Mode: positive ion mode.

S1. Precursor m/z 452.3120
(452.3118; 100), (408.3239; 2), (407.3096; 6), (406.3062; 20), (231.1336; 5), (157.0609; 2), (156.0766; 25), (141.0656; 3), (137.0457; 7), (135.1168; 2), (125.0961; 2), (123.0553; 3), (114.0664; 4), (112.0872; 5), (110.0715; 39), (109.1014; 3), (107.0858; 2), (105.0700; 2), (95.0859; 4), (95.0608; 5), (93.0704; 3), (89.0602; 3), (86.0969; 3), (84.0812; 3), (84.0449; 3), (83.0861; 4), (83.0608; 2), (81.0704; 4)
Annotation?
Likely formula C24H41N3O5 ([M+H]+, ion C24H42N3O5+). Eluted at 232 s.
Peak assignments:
- 452.3118 C24H42N3O5+ precursor
- 408.3239 C23H42N3O3+
- 406.3062 C23H40N3O3+
- 231.1336 C10H19N2O4+
- 157.0609 C6H9N2O3+
- 156.0766 C6H10N3O2+
- 141.0656 C6H9N2O2+
- 137.0457 C4H9O5+
- 135.1168 C10H15+
- 125.0961 C8H13O+
- 123.0553 C6H7N2O+
- 114.0664 C4H8N3O+
- 112.0872 C5H10N3+
- 110.0715 C5H8N3+
- 109.1014 C8H13+
- 107.0858 C8H11+
- 105.0700 C8H9+
- 95.0859 C7H11+
- 95.0608 C5H7N2+
- 93.0704 C7H9+
- 86.0969 C5H12N+
- 84.0812 C5H10N+
- 84.0449 C4H6NO+
- 83.0861 C6H11+
- 83.0608 C4H7N2+
- 81.0704 C6H9+
Chance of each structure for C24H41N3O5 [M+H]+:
- 0.12 O=C(O)CCCCCCCCCCCCCCCCC(=O)NC(Cc1cnc[nH]1)C(=O)O (in silico)
- 0.04 O=C(CCCCCCCC1OC1CCCCCCCCO)NC(Cc1cnc[nH]1)C(=O)O (in silico)
- 0.84 other

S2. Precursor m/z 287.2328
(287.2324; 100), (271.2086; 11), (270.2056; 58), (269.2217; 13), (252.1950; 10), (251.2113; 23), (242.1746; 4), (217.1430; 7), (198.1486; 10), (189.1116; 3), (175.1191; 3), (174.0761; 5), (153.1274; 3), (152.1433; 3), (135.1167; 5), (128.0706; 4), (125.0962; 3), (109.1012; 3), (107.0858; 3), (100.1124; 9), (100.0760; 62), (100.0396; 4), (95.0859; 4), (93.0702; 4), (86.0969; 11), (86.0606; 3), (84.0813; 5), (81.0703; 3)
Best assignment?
Likely formula C15H30N2O3 ([M+H]+, ion C15H31N2O3+). Eluted at 160 s.
Peak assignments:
- 287.2324 C15H31N2O3+ precursor
- 270.2056 C15H28NO3+
- 269.2217 C15H29N2O2+
- 252.1950 C15H26NO2+
- 251.2113 C15H27N2O+
- 242.1746 C13H24NO3+
- 198.1486 C11H20NO2+
- 153.1274 C10H17O+
- 152.1433 C10H18N+
- 135.1167 C10H15+
- 128.0706 C6H10NO2+
- 125.0962 C8H13O+
- 109.1012 C8H13+
- 107.0858 C8H11+
- 100.1124 C6H14N+
- 100.0760 C5H10NO+
- 100.0396 C4H6NO2+
- 95.0859 C7H11+
- 93.0702 C7H9+
- 86.0969 C5H12N+
- 86.0606 C4H8NO+
- 84.0813 C5H10N+
- 81.0703 C6H9+
Chance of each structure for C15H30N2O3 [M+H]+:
- 0.15 NCCCCNC(=O)CCCCCCCCCC(=O)O (in silico)
- 0.85 other

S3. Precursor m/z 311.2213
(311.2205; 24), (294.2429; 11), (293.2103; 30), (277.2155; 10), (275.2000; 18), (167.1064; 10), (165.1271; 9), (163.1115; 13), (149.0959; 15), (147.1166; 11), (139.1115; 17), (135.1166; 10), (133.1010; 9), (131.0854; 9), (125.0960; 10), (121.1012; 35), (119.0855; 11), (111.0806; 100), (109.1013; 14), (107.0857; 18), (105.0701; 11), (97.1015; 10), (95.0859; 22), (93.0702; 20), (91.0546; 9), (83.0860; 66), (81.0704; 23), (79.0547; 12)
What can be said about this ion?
Ion formula C18H31O4+; adduct and structure open. Class: Fatty Acyls. Eluted at 223 s.
Peak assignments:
- 311.2205 C18H31O4+ precursor
- 293.2103 C18H29O3+
- 275.2000 C18H27O2+
- 167.1064 C10H15O2+
- 165.1271 C11H17O+
- 163.1115 C11H15O+
- 149.0959 C10H13O+
- 147.1166 C11H15+
- 139.1115 C9H15O+
- 135.1166 C10H15+
- 131.0854 C10H11+
- 125.0960 C8H13O+
- 121.1012 C9H13+
- 119.0855 C9H11+
- 111.0806 C7H11O+
- 109.1013 C8H13+
- 107.0857 C8H11+
- 105.0701 C8H9+
- 97.1015 C7H13+
- 95.0859 C7H11+
- 93.0702 C7H9+
- 91.0546 C7H7+
- 83.0860 C6H11+
- 81.0704 C6H9+
- 79.0547 C6H7+

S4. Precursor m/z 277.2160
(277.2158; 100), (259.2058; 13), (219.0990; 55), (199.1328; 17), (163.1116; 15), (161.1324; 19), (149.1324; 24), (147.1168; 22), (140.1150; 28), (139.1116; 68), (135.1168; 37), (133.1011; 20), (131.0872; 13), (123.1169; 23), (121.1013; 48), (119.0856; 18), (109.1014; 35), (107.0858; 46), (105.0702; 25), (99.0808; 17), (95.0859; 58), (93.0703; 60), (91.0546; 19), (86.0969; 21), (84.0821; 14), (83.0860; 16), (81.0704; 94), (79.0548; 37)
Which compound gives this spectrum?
Formula only (level 4): ion C18H29O2+; adduct uncertain. Eluted at 222 s.
Peak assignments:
- 277.2158 C18H29O2+ precursor
- 259.2058 C18H27O+
- 163.1116 C11H15O+
- 161.1324 C12H17+
- 149.1324 C11H17+
- 147.1168 C11H15+
- 139.1116 C9H15O+
- 135.1168 C10H15+
- 123.1169 C9H15+
- 121.1013 C9H13+
- 119.0856 C9H11+
- 109.1014 C8H13+
- 107.0858 C8H11+
- 105.0702 C8H9+
- 99.0808 C6H11O+
- 95.0859 C7H11+
- 93.0703 C7H9+
- 91.0546 C7H7+
- 83.0860 C6H11+
- 81.0704 C6H9+
- 79.0548 C6H7+

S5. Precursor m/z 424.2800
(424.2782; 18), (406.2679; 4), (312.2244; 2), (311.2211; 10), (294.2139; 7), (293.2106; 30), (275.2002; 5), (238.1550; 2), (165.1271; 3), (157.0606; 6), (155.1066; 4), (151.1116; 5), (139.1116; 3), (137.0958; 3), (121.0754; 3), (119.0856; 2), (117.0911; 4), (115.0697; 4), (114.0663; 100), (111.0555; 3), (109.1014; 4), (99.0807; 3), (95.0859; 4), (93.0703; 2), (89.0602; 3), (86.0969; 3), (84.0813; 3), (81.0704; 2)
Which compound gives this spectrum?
Tentative composition C22H38N3O5+. Eluted at 216 s.
Peak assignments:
- 424.2782 C22H38N3O5+ precursor
- 311.2211 C18H31O4+
- 293.2106 C18H29O3+
- 275.2002 C18H27O2+
- 157.0606 C6H9N2O3+
- 151.1116 C10H15O+
- 117.0911 C6H13O2+
- 114.0663 C4H8N3O+
- 95.0859 C7H11+

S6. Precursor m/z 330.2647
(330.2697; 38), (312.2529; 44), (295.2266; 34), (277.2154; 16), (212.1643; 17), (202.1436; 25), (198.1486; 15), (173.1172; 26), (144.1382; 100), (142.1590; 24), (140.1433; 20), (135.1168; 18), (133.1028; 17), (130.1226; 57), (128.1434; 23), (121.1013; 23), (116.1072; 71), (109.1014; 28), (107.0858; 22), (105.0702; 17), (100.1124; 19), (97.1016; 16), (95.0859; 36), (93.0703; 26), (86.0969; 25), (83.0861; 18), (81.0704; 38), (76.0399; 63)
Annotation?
Ion formula C18H36NO4+; adduct and structure open. Eluted at 215 s.
Peak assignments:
- 312.2529 C18H34NO3+
- 295.2266 C18H31O3+
- 277.2154 C18H29O2+
- 212.1643 C12H22NO2+
- 202.1436 C10H20NO3+
- 198.1486 C11H20NO2+
- 173.1172 C9H17O3+
- 144.1382 C8H18NO+
- 142.1590 C9H20N+
- 140.1433 C9H18N+
- 135.1168 C10H15+
- 130.1226 C7H16NO+
- 128.1434 C8H18N+
- 121.1013 C9H13+
- 116.1072 C6H14NO+
- 109.1014 C8H13+
- 107.0858 C8H11+
- 105.0702 C8H9+
- 100.1124 C6H14N+
- 97.1016 C7H13+
- 95.0859 C7H11+
- 93.0703 C7H9+
- 86.0969 C5H12N+
- 83.0861 C6H11+
- 81.0704 C6H9+
- 76.0399 C2H6NO2+

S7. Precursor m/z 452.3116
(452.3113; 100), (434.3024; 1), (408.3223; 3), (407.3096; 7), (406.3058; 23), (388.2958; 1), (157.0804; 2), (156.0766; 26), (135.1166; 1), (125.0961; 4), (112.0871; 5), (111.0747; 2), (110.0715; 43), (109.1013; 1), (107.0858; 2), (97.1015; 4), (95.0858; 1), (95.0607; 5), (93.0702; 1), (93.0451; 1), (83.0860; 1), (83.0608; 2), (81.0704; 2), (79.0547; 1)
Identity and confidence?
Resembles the [M+H]+ spectrum of FA 18:2 amide of histidine (m/z 418.3064); the precursor differs by +H2O2. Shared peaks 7, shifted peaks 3. Likely C24H41N3O5, observed as [M+H]+. Most simply two hydroxyls across a double bond, position undetermined. The scaffold is a hypothesis. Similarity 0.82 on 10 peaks. Eluted at 226 s.
Peak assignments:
- 452.3113 C24H42N3O5+ precursor
- 434.3024 C24H40N3O4+
- 406.3058 C23H40N3O3+
- 156.0766 C6H10N3O2+
- 112.0871 C5H10N3+
- 110.0715 C5H8N3+
- 95.0858 C7H11+
- 95.0607 C5H7N2+
- 93.0451 C5H5N2+
- 83.0608 C4H7N2+
- 81.0704 C6H9+

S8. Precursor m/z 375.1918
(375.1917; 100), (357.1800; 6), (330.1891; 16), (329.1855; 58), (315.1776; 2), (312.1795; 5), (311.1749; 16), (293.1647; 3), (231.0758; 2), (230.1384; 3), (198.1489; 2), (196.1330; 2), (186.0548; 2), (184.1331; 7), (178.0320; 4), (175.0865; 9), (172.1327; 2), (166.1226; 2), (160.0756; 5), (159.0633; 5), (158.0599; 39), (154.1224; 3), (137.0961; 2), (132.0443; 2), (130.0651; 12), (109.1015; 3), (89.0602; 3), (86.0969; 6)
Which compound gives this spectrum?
Likely formula C20H26N2O5 ([M+H]+, ion C20H27N2O5+). Eluted at 165 s.
Peak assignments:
- 375.1917 C20H27N2O5+ precursor
- 357.1800 C20H25N2O4+
- 329.1855 C19H25N2O3+
- 311.1749 C19H23N2O2+
- 293.1647 C19H21N2O+
- 230.1384 C11H20NO4+
- 184.1331 C10H18NO2+
- 175.0865 C10H11N2O+
- 160.0756 C10H10NO+
- 158.0599 C10H8NO+
- 154.1224 C9H16NO+
- 130.0651 C9H8N+
- 109.1015 C8H13+
- 86.0969 C5H12N+

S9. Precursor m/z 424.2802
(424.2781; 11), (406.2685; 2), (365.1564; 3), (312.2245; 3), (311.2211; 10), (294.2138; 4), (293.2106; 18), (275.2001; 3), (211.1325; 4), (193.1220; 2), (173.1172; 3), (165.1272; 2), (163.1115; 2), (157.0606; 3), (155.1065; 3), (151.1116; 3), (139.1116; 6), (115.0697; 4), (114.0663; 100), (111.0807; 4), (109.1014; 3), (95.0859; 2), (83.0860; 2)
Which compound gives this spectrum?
Tentative composition C22H38N3O5+. Eluted at 221 s.
Peak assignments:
- 424.2781 C22H38N3O5+ precursor
- 311.2211 C18H31O4+
- 293.2106 C18H29O3+
- 139.1116 C9H15O+
- 114.0663 C4H8N3O+
- 111.0807 C7H11O+

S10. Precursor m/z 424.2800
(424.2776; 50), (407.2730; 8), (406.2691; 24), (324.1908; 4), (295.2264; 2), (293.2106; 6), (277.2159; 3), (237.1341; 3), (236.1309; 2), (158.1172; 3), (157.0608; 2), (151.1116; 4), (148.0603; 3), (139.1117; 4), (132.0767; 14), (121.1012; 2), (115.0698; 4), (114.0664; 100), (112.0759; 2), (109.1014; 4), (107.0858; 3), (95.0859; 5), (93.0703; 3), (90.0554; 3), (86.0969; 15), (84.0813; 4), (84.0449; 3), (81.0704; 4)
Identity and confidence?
Likely formula C22H37N3O5 ([M+H]+, ion C22H38N3O5+). Eluted at 232 s.
Peak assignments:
- 424.2776 C22H38N3O5+ precursor
- 406.2691 C22H36N3O4+
- 324.1908 C16H26N3O4+
- 293.2106 C18H29O3+
- 132.0767 C4H10N3O2+
- 114.0664 C4H8N3O+
- 95.0859 C7H11+
- 86.0969 C5H12N+
- 81.0704 C6H9+

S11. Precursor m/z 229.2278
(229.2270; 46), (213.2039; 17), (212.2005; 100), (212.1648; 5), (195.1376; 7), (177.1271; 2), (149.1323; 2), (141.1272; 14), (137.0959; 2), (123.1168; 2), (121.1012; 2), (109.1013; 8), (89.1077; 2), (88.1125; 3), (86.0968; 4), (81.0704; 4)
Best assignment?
Likely formula C13H28N2O ([M+H]+, ion C13H29N2O+). Class: Carboximidic acids and derivatives. Eluted at 203 s.
Peak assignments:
- 229.2270 C13H29N2O+ precursor
- 212.2005 C13H26NO+
- 141.1272 C9H17O+
- 109.1013 C8H13+
- 81.0704 C6H9+
Chance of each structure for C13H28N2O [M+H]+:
- 0.12 N-(4-aminobutyl)nonanamide, CCCCCCCCC(=O)NCCCCN (in silico)
- 0.88 other

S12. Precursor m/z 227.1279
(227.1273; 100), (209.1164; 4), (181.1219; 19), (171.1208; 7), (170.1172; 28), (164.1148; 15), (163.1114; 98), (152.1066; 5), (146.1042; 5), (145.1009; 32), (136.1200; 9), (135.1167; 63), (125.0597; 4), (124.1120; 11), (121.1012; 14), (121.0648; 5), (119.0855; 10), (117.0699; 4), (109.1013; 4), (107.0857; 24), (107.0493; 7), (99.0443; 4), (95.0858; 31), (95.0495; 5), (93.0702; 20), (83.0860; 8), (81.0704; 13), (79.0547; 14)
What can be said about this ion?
Likely formula C12H18O4 ([M+H]+, ion C12H19O4+). Eluted at 200 s.
Peak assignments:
- 227.1273 C12H19O4+ precursor
- 181.1219 C11H17O2+
- 163.1114 C11H15O+
- 145.1009 C11H13+
- 135.1167 C10H15+
- 125.0597 C7H9O2+
- 121.1012 C9H13+
- 121.0648 C8H9O+
- 119.0855 C9H11+
- 117.0699 C9H9+
- 109.1013 C8H13+
- 107.0857 C8H11+
- 107.0493 C7H7O+
- 99.0443 C5H7O2+
- 95.0858 C7H11+
- 95.0495 C6H7O+
- 93.0702 C7H9+
- 83.0860 C6H11+
- 81.0704 C6H9+
- 79.0547 C6H7+

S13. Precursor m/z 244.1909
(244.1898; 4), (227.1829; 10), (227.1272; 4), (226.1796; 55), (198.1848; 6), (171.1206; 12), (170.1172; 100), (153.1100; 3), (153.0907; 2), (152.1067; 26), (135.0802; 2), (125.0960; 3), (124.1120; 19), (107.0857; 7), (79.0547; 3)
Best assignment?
Likely formula C13H25NO3 ([M+H]+, ion C13H26NO3+). Eluted at 201 s.
Peak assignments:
- 244.1898 C13H26NO3+ precursor
- 226.1796 C13H24NO2+
- 198.1848 C12H24NO+
- 170.1172 C9H16NO2+
- 124.1120 C8H14N+
- 107.0857 C8H11+
Chance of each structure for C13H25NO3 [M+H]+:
- 0.15 CC(C)CNC(=O)CCCCCCCC(=O)O (in silico)
- 0.12 9-(butylamino)-9-oxononanoic acid, CCCCNC(=O)CCCCCCCC(=O)O
- 0.03 CCC(C)NC(=O)CCCCCCCC(=O)O (in silico)
- 0.70 other

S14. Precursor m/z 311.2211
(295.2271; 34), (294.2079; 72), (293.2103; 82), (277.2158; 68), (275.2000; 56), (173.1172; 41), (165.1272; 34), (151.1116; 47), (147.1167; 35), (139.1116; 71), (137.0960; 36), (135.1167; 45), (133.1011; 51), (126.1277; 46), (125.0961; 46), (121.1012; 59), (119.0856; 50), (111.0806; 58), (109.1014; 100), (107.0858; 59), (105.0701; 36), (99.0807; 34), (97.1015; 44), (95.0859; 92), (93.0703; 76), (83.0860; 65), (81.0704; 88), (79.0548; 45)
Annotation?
Ion formula C18H31O4+; adduct and structure open. Eluted at 229 s.
Peak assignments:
- 293.2103 C18H29O3+
- 275.2000 C18H27O2+
- 173.1172 C9H17O3+
- 165.1272 C11H17O+
- 151.1116 C10H15O+
- 147.1167 C11H15+
- 139.1116 C9H15O+
- 137.0960 C9H13O+
- 135.1167 C10H15+
- 125.0961 C8H13O+
- 121.1012 C9H13+
- 119.0856 C9H11+
- 111.0806 C7H11O+
- 109.1014 C8H13+
- 107.0858 C8H11+
- 105.0701 C8H9+
- 99.0807 C6H11O+
- 97.1015 C7H13+
- 95.0859 C7H11+
- 93.0703 C7H9+
- 83.0860 C6H11+
- 81.0704 C6H9+
- 79.0548 C6H7+

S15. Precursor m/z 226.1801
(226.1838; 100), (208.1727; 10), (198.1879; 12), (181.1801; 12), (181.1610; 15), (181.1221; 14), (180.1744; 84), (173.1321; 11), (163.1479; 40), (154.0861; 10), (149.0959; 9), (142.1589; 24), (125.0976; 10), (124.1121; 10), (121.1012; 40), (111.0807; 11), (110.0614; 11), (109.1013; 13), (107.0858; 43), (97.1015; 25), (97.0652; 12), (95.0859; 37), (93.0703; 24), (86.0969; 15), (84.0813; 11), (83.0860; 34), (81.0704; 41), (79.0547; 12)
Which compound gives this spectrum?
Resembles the [M+H-H2O]+ spectrum of Brassylic acid (O=C(O)CCCCCCCCCCCC(=O)O, m/z 227.1642); the precursor differs by +HN -O. 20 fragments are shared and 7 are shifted. That gives C13H24NO2+. Treat the relationship as a lead only. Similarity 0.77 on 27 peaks. Eluted at 223 s.
Peak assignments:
- 180.1744 C12H22N+
- 173.1321 C13H17+
- 163.1479 C12H19+
- 124.1121 C8H14N+
- 121.1012 C9H13+
- 111.0807 C7H11O+
- 109.1013 C8H13+
- 107.0858 C8H11+
- 97.1015 C7H13+
- 97.0652 C6H9O+
- 95.0859 C7H11+
- 93.0703 C7H9+
- 84.0813 C5H10N+
- 83.0860 C6H11+
- 81.0704 C6H9+
- 79.0547 C6H7+

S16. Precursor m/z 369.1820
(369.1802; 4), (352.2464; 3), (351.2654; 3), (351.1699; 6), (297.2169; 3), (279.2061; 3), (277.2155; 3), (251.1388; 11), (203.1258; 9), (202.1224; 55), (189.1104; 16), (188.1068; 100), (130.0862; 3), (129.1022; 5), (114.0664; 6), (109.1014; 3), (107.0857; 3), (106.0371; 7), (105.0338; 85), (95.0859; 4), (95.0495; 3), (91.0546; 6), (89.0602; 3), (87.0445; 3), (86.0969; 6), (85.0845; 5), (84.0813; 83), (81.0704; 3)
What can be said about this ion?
Likely formula C21H24N2O4 ([M+H]+, ion C21H25N2O4+). Eluted at 208 s.
Peak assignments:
- 369.1802 C21H25N2O4+ precursor
- 351.1699 C21H23N2O3+
- 251.1388 C13H19N2O3+
- 202.1224 C13H16NO+
- 188.1068 C12H14NO+
- 129.1022 C6H13N2O+
- 105.0338 C7H5O+
- 91.0546 C7H7+
- 86.0969 C5H12N+
- 84.0813 C5H10N+
Chance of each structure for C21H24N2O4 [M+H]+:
- 0.13 O=C(Cc1ccccc1)NCCCCC(NC(=O)c1ccccc1)C(=O)O (in silico)
- 0.06 phenacyl 2-amino-6-benzamidohexanoate, NC(CCCCNC(=O)c1ccccc1)C(=O)OCC(=O)c1ccccc1
- 0.81 other

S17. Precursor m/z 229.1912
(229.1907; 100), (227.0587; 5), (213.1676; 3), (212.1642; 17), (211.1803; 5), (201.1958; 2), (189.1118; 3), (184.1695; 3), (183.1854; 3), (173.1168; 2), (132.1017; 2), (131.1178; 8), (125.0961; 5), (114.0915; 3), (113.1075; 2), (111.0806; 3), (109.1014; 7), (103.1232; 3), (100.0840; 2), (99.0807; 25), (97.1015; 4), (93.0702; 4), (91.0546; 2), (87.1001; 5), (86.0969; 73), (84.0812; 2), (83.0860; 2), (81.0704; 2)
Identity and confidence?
Likely formula C12H24N2O2 ([M+H]+, ion C12H25N2O2+). Eluted at 166 s.
Peak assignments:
- 229.1907 C12H25N2O2+ precursor
- 212.1642 C12H22NO2+
- 211.1803 C12H23N2O+
- 184.1695 C11H22NO+
- 131.1178 C6H15N2O+
- 125.0961 C8H13O+
- 114.0915 C6H12NO+
- 109.1014 C8H13+
- 99.0807 C6H11O+
- 97.1015 C7H13+
- 93.0702 C7H9+
- 86.0969 C5H12N+

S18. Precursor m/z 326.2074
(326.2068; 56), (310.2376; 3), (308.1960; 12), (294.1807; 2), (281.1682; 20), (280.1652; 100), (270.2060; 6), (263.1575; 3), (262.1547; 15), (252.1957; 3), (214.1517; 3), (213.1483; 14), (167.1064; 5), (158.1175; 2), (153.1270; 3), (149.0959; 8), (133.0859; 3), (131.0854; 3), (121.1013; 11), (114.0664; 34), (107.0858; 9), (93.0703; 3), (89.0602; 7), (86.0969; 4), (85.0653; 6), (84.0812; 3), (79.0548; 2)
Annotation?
Best formula C16H27N3O4 as [M+H]+; not identified further. Eluted at 158 s.
Peak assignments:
- 326.2068 C16H28N3O4+ precursor
- 308.1960 C16H26N3O3+
- 280.1652 C14H22N3O3+
- 270.2060 C15H28NO3+
- 262.1547 C14H20N3O2+
- 213.1483 C12H21O3+
- 167.1064 C10H15O2+
- 149.0959 C10H13O+
- 121.1013 C9H13+
- 114.0664 C4H8N3O+
- 107.0858 C8H11+
- 85.0653 C5H9O+

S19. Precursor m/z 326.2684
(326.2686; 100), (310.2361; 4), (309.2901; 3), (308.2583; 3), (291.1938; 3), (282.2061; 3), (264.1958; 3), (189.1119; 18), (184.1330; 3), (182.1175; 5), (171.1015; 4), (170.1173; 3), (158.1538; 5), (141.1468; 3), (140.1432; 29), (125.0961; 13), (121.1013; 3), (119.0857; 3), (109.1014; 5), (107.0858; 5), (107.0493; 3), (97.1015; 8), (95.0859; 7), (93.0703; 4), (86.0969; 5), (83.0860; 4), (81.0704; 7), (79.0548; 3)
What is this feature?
Ion formula C19H36NO3+; adduct and structure open. Eluted at 234 s.
Peak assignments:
- 326.2686 C19H36NO3+ precursor
- 308.2583 C19H34NO2+
- 282.2061 C16H28NO3+
- 264.1958 C16H26NO2+
- 184.1330 C10H18NO2+
- 182.1175 C10H16NO2+
- 171.1015 C9H15O3+
- 170.1173 C9H16NO2+
- 158.1538 C9H20NO+
- 140.1432 C9H18N+
- 125.0961 C8H13O+
- 121.1013 C9H13+
- 119.0857 C9H11+
- 109.1014 C8H13+
- 107.0858 C8H11+
- 107.0493 C7H7O+
- 97.1015 C7H13+
- 95.0859 C7H11+
- 93.0703 C7H9+
- 86.0969 C5H12N+
- 83.0860 C6H11+
- 81.0704 C6H9+
- 79.0548 C6H7+

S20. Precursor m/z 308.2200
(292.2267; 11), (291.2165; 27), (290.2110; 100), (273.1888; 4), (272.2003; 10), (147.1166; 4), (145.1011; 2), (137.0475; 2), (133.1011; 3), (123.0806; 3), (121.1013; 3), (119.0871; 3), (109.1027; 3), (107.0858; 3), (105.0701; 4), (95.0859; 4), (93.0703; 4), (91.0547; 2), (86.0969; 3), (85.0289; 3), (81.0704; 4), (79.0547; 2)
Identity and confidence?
Ion formula C18H30NO3+; adduct and structure open. Eluted at 207 s.
Peak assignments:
- 290.2110 C18H28NO2+
- 272.2003 C18H26NO+
- 147.1166 C11H15+
- 95.0859 C7H11+
- 81.0704 C6H9+

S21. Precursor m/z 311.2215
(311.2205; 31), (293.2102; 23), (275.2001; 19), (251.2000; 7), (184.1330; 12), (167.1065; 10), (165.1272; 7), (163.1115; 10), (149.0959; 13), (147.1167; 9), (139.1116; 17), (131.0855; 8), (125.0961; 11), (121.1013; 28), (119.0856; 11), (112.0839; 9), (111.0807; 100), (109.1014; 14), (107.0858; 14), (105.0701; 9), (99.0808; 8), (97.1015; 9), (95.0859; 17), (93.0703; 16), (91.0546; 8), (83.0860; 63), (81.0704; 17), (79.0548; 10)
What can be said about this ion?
Ion formula C18H31O4+; adduct and structure open. Class: Fatty Acyls. Eluted at 213 s.
Peak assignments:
- 311.2205 C18H31O4+ precursor
- 293.2102 C18H29O3+
- 275.2001 C18H27O2+
- 251.2000 C16H27O2+
- 167.1065 C10H15O2+
- 165.1272 C11H17O+
- 163.1115 C11H15O+
- 149.0959 C10H13O+
- 147.1167 C11H15+
- 139.1116 C9H15O+
- 131.0855 C10H11+
- 125.0961 C8H13O+
- 121.1013 C9H13+
- 119.0856 C9H11+
- 111.0807 C7H11O+
- 109.1014 C8H13+
- 107.0858 C8H11+
- 105.0701 C8H9+
- 99.0808 C6H11O+
- 97.1015 C7H13+
- 95.0859 C7H11+
- 93.0703 C7H9+
- 91.0546 C7H7+
- 83.0860 C6H11+
- 81.0704 C6H9+
- 79.0548 C6H7+

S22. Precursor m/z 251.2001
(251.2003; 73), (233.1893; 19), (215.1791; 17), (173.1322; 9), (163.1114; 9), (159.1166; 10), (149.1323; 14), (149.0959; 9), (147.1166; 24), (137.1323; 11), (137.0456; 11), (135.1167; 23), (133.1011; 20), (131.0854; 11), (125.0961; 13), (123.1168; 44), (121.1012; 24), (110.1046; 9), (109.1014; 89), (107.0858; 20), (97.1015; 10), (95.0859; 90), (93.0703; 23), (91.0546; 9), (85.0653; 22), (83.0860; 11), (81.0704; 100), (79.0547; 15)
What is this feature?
Ion formula C16H27O2+; adduct and structure open. Eluted at 232 s.
Peak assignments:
- 251.2003 C16H27O2+ precursor
- 233.1893 C16H25O+
- 215.1791 C16H23+
- 173.1322 C13H17+
- 163.1114 C11H15O+
- 149.1323 C11H17+
- 149.0959 C10H13O+
- 147.1166 C11H15+
- 137.1323 C10H17+
- 135.1167 C10H15+
- 131.0854 C10H11+
- 125.0961 C8H13O+
- 123.1168 C9H15+
- 121.1012 C9H13+
- 109.1014 C8H13+
- 107.0858 C8H11+
- 97.1015 C7H13+
- 95.0859 C7H11+
- 93.0703 C7H9+
- 91.0546 C7H7+
- 85.0653 C5H9O+
- 83.0860 C6H11+
- 81.0704 C6H9+
- 79.0547 C6H7+

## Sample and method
Sample origin: Homo sapiens
Mass spectrometer: Q Exactive
Preparation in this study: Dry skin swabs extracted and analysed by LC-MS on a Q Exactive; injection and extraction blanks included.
Clinical group: post rupture
Time: 18 days since placement
Material: skin swab, left hip (dry swab)
Data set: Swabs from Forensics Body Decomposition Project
Keywords: Corpse, Swab, Decomposition
